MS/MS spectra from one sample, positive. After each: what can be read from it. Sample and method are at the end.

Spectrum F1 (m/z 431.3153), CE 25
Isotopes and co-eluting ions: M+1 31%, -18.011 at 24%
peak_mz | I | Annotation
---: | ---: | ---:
95.086 | 2 | 
107.086 | 2 | 
113.096 | 4 | C7H13O+
129.055 | 2 | 
145.101 | 5 | C11H13+
147.117 | 4 | 
159.117 | 4 | C12H15+
161.133 | 2 | 
173.132 | 2 | 
199.148 | 3 | 
201.164 | 2 | 
213.164 | 5 | C16H21+
215.180 | 2 | 
227.180 | 5 | C17H23+
241.195 | 5 | C18H25+
253.195 | 6 | C19H25+
255.211 | 6 | C19H27+
367.300 | 10 | C26H39O+ loss of CH2O2 + H2O
395.294 | 2 | 
413.305 | 100 | C27H41O3+ loss of H2O
414.308 | 21 | 
431.315 | 24 | C27H43O4+ (precursor)
Annotation: Composition C27H43O4+; not identified further. Observed at 18.7 min.

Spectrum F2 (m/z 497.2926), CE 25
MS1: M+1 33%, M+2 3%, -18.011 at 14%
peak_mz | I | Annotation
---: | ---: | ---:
115.075 | 4 | 
125.096 | 3 | 
135.117 | 3 | 
143.107 | 8 | C8H15O2+
147.117 | 3 | 
159.117 | 3 | 
161.133 | 3 | 
201.163 | 3 | 
202.078 | 3 | 
213.164 | 2 | 
215.180 | 4 | C16H23+
253.195 | 14 | C19H25+
254.198 | 3 | 
255.211 | 4 | 
271.206 | 5 | C19H27O+
281.226 | 6 | C21H29+
297.258 | 2 | 
323.274 | 3 | 
363.305 | 9 | 
364.307 | 2 | 
381.315 | 53 | 
382.318 | 12 | 
399.326 | 100 | C27H43O2+ loss of H2O4S
400.329 | 25 | 
417.336 | 43 | C27H45O3+ loss of SO3
418.339 | 10 | 
Annotation: Composition C27H45O6S+; not identified further. Observed at 18.9 min.

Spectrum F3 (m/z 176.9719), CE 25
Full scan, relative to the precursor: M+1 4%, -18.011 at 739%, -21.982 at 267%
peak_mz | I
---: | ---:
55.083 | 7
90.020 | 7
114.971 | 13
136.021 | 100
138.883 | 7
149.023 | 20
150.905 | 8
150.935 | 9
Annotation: No confident match or formula. Observed at 19.5 min.

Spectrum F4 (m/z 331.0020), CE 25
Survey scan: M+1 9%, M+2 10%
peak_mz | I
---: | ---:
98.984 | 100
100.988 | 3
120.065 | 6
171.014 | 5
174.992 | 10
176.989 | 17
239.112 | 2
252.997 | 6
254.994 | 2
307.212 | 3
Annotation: Unknown. Observed at 19.1 min.

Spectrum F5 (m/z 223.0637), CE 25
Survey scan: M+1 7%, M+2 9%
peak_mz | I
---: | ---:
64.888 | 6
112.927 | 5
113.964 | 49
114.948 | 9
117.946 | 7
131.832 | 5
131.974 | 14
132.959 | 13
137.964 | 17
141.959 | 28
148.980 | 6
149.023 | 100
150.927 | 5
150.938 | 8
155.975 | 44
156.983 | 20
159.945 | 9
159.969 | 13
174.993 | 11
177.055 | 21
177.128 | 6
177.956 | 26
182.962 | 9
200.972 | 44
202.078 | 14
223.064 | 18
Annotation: Unassigned. Observed at 18.8 min.

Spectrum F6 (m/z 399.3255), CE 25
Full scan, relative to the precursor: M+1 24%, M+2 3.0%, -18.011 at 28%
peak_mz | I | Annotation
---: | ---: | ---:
71.086 | 5 | C5H11+
85.029 | 100 | C4H5O2+
85.101 | 4 | C6H13+
95.086 | 2 | 
101.060 | 3 | 
109.101 | 5 | C8H13+
111.044 | 5 | C6H7O2+
127.112 | 7 | C8H15O+
129.055 | 7 | 
135.117 | 2 | 
144.102 | 5 | 
145.101 | 2 | 
147.065 | 4 | 
159.117 | 3 | 
201.164 | 2 | 
202.078 | 2 | 
213.164 | 3 | 
227.180 | 3 | 
239.237 | 5 | C16H31O+
253.195 | 5 | C19H25+
255.196 | 4 | 
255.211 | 3 | 
295.241 | 4 | 
341.268 | 17 | 
363.305 | 7 | C27H39+ loss of 2 H2O
381.315 | 42 | C27H41O+ loss of H2O
382.318 | 8 | 
399.326 | 27 | C27H43O2+ (precursor)
Annotation: Tentative composition C27H43O2+. Observed at 17.9 min.

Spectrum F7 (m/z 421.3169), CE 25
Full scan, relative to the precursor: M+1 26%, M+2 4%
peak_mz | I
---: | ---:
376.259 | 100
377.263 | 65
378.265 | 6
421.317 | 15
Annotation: Unassigned. Observed at 19.2 min.

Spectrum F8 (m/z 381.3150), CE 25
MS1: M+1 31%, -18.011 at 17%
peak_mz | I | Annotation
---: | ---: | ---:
81.070 | 3 | C6H9+
81.115 | 2 | 
93.070 | 2 | C7H9+
95.086 | 4 | C7H11+
105.070 | 3 | C8H9+
107.086 | 4 | C8H11+
109.101 | 8 | C8H13+
119.086 | 4 | C9H11+
121.101 | 3 | C9H13+
133.101 | 3 | C10H13+
135.117 | 2 | C10H15+
145.101 | 5 | C11H13+
147.117 | 3 | C11H15+
159.117 | 7 | C12H15+
201.164 | 3 | C15H21+
202.078 | 5 | 
213.163 | 4 | C16H21+
215.180 | 3 | C16H23+
227.179 | 4 | C17H23+
241.195 | 3 | C18H25+
253.196 | 6 | C19H25+
255.210 | 9 | C19H27+
281.226 | 3 | C21H29+
353.319 | 3 | C26H41+ loss of CO
363.304 | 11 | C27H39+ loss of H2O
364.307 | 2 | 
366.032 | 2 | 
381.315 | 100 | C27H41O+ (precursor)
Annotation: Composition C27H41O+; not identified further. Observed at 18.1 min.

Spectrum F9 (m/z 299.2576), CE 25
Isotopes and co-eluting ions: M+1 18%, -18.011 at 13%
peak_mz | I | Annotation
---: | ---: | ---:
57.070 | 20 | C4H9+
69.070 | 70 | C5H9+
81.070 | 42 | C6H9+
83.086 | 80 | C6H11+
95.086 | 43 | C7H11+
97.101 | 100 | C7H13+
107.086 | 17 | C8H11+
109.101 | 36 | C8H13+
111.117 | 52 | C8H15+
119.086 | 22 | C9H11+
121.101 | 26 | C9H13+
123.117 | 22 | C9H15+
125.133 | 14 | C9H17+
133.101 | 33 | C10H13+
135.117 | 21 | C10H15+
147.117 | 28 | C11H15+
149.132 | 23 | C11H17+
151.112 | 16 | C10H15O+
161.132 | 28 | C12H17+
163.148 | 20 | C12H19+
165.127 | 20 | 
175.148 | 25 | 
179.143 | 20 | 
189.164 | 14 | 
193.159 | 17 | 
245.226 | 74 | C18H29+ loss of 3 H2O
246.230 | 14 | 
263.237 | 75 | C18H31O+ loss of 2 H2O
Annotation: Composition C18H35O3+; not identified further. Observed at 19.1 min.

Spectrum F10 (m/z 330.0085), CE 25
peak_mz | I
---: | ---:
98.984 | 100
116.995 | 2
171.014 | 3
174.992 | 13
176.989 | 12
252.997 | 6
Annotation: Not annotated. Observed at 19.1 min.

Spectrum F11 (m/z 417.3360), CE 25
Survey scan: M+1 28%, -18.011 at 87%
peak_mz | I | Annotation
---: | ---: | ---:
95.086 | 7 | C7H11+
101.060 | 6 | C5H9O2+
107.086 | 5 | C8H11+
109.101 | 14 | C8H13+
121.101 | 6 | C9H13+
127.112 | 21 | C8H15O+
145.101 | 11 | C11H13+
147.117 | 7 | C11H15+
149.133 | 7 | C11H17+
159.117 | 8 | C12H15+
161.132 | 6 | C12H17+
175.148 | 5 | C13H19+
187.148 | 5 | C14H19+
201.164 | 9 | C15H21+
202.078 | 7 | 
213.164 | 7 | C16H21+
215.179 | 14 | C16H23+
227.179 | 8 | C17H23+
253.195 | 13 | 
255.211 | 11 | C19H27+
295.242 | 9 | 
363.304 | 26 | C27H39+ loss of 3 H2O
381.315 | 100 | C27H41O+ loss of 2 H2O
382.319 | 17 | 
399.293 | 6 | 
399.326 | 93 | C27H43O2+ loss of H2O
400.329 | 16 | 
417.336 | 42 | C27H45O3+ (precursor)
Annotation: Composition C27H45O3+; not identified further. Observed at 17.9 min.

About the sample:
Species: Homo sapiens
MS platform: Thermo Fisher Scientific Orbitrap Fusion
Material: infant stool
Clinical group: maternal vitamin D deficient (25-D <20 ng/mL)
Extract: methanol
This injection: chromatography: Reversed phase; Phenomenex Luna C18 (100 mm x 1 mm, 3-micron, 100 angstrom Pore); sample source: Infant Stool MS Ionization; vitamin d status: Low
Title: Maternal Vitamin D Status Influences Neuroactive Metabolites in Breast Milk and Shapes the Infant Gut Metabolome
